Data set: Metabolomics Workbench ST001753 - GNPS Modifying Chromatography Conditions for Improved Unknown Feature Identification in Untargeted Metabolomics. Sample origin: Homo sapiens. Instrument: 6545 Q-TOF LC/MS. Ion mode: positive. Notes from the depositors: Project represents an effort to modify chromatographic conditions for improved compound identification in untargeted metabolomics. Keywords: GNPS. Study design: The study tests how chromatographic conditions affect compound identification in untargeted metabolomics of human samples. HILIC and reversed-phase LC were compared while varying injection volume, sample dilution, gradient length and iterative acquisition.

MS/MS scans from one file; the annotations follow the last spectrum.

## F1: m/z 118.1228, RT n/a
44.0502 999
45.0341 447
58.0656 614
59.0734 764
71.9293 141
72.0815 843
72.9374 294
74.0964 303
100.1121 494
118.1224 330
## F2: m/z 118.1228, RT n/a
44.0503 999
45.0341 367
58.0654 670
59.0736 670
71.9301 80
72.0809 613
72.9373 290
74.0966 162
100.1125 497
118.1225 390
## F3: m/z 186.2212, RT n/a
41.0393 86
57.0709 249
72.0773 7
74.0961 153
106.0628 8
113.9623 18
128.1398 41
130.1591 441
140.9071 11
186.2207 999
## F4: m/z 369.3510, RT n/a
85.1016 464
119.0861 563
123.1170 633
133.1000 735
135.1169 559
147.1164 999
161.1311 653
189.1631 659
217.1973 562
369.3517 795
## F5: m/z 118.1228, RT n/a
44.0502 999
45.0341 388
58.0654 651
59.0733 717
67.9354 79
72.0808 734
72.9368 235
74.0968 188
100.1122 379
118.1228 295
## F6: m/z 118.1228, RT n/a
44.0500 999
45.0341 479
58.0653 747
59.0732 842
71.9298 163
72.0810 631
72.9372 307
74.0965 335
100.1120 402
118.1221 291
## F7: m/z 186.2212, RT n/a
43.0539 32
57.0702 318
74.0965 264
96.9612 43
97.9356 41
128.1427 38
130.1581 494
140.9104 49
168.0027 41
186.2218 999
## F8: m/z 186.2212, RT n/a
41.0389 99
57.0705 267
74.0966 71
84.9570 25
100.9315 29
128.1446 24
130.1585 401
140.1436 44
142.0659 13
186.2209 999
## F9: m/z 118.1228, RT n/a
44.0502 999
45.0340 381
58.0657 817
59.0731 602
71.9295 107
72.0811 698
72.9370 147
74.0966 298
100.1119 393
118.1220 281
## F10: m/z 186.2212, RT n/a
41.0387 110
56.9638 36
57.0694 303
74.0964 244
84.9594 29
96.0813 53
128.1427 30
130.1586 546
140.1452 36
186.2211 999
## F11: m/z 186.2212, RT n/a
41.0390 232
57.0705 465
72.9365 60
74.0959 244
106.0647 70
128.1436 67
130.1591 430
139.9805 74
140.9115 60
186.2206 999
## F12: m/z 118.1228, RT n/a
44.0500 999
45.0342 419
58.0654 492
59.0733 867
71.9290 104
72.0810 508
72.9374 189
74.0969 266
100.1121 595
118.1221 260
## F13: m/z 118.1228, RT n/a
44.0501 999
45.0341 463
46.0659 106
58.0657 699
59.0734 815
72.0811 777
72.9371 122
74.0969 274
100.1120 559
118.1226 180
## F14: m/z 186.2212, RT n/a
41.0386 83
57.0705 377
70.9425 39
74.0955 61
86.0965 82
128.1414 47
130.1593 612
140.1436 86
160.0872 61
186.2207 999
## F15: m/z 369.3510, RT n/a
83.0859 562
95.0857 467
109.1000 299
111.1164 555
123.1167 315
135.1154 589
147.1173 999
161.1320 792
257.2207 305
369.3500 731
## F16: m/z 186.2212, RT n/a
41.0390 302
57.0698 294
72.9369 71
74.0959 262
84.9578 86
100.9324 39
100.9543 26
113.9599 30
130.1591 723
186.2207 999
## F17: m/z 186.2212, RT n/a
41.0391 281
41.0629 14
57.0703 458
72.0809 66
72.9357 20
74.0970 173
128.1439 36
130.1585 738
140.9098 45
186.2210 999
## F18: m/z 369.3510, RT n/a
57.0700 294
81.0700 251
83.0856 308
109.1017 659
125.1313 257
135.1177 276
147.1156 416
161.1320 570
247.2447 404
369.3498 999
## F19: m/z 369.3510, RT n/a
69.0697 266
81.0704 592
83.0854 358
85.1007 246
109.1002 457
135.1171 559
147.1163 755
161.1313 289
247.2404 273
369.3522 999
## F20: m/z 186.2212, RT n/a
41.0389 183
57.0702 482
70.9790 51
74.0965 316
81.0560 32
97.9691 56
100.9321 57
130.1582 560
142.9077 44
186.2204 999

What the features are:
F1 (118.1228): Level 3: C6H15NO | [M+H]+ | N,N-Diethylethanolamine or isomer | CCN(CC)CCO
F2 (118.1228): Fragments: 100.1125 C6H14N+, 74.0966 C4H12N+, 72.0809 C4H10N+, 58.0654 C3H8N+, 45.0341 C2H5O+, 44.0503 C2H6N+. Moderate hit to N,N-Diethylethanolamine, CCN(CC)CCO; C6H15NO as [M+H]+. The formula is firmer than the structure.
F3 (186.2212): Ion formula C12H28N+; adduct and structure open. (p = 1.00)
F4 (369.3510): Ion formula C27H45+; adduct and structure open. (p = 0.97)
F5 (118.1228): Formula C6H15NO, ion [M+H]+. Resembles N,N-Diethylethanolamine (CCN(CC)CCO) but not peak for peak; possibly an isomer.
F6 (118.1228): Tentative: N,N-Diethylethanolamine (C6H15NO, [M+H]+), CCN(CC)CCO, or a close isomer.
F7 (186.2212): Ion formula C12H28N+; adduct and structure open.
F8 (186.2212): Ion formula C12H28N+; adduct and structure open. Class: Organonitrogen compounds.
F9 (118.1228): Neutral losses: H2O (water) to 100.1119. Level 3: C6H15NO | [M+H]+ | N,N-Diethylethanolamine or isomer | CCN(CC)CCO
F10 (186.2212): Ion formula C12H28N+; adduct and structure open.
F11 (186.2212): Ion formula C12H28N+; adduct and structure open.
F12 (118.1228): [M+H]+ of C6H15NO. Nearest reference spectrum N,N-Diethylethanolamine, CCN(CC)CCO; the fit is partial, so an isomer is as likely.
F13 (118.1228): Formula C6H15NO, ion [M+H]+. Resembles N,N-Diethylethanolamine (CCN(CC)CCO) but not peak for peak; possibly an isomer.
F14 (186.2212): Ion formula C12H28N+; adduct and structure open. Class: Organonitrogen compounds.
F15 (369.3510): Ion formula C27H45+; adduct and structure open.
Chance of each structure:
  CC(C)CCCC(C)C1CCC2C3=C(CCC21C)C1(C)CCCCC1=CC3 as [M+H]+ 0.10
  Cholesterol, CC(C)CCCC(C)C1CCC2C3CC=C4CC(O)CCC4(C)C3CCC12C as [M+H-H2O]+ 0.03
  other 0.87
F16 (186.2212): Ion formula C12H28N+; adduct and structure open. (p = 1.00)
F17 (186.2212): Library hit: Tributylamine; C12H27N; [M+H]+; CCCCN(CCCC)CCCC.
F18 (369.3510): Ion formula C27H45+; adduct and structure open.
F19 (369.3510): Ion formula C27H45+; adduct and structure open.
F20 (186.2212): Assigned ions: 130.1582 C8H20N+, 57.0702 C4H9+. Ion formula C12H28N+; adduct and structure open. Class: Organonitrogen compounds. (p = 1.00)
